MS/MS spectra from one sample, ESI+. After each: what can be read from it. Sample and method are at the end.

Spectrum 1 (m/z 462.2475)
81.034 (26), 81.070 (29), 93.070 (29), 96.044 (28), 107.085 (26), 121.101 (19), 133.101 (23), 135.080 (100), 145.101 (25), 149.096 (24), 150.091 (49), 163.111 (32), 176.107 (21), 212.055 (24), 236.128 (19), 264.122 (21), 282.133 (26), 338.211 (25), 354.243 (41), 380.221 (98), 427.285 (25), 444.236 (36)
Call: Fragment formulas: 380.221 C24H30NO3+, 354.243 C23H32NO2+, 150.091 C9H12NO+, 135.080 C9H11O+. Ion formula C25H36NO7+; adduct and structure open. Elutes at 312 s.

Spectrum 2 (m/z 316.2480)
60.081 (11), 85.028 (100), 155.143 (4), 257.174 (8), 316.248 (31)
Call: Fragments: 85.028 C4H5O2+, 60.081 C3H10N+. CAR 10:0, C17H33NO4, [M+H]+ (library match). The spectrum gives chain length, not branching or attachment site. Elutes at 314 s.

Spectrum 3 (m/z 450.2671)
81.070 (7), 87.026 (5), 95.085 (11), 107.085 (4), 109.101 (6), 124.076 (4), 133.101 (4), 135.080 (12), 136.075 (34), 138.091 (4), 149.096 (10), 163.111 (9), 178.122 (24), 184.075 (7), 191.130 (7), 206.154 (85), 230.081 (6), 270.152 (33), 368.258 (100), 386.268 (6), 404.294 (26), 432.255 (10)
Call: Assigned ions: 368.258 C24H34NO2+, 206.154 C13H20NO+. Best ion formula, uncertain: C25H40NO4S+. Elutes at 317 s.

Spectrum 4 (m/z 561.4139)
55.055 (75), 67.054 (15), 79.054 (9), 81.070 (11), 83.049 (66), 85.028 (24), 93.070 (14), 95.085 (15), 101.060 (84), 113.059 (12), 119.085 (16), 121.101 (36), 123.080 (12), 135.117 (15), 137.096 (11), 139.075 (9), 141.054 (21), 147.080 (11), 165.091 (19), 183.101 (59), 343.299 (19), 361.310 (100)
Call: Ion formula C34H57O6+; adduct and structure open. Elutes at 316 s.

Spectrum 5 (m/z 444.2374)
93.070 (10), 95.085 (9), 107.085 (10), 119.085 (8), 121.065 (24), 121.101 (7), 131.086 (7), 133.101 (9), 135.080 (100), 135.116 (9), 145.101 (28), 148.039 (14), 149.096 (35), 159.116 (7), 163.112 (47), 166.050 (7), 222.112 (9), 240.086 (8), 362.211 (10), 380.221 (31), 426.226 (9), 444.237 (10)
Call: Fragments: 163.112 C11H15O+, 149.096 C10H13O+, 135.080 C9H11O+. Ion formula C25H34NO6+; adduct and structure open. Elutes at 316 s.

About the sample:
Source given for the study: environmental samples
Mass spectrometer: Q Exactive
Method: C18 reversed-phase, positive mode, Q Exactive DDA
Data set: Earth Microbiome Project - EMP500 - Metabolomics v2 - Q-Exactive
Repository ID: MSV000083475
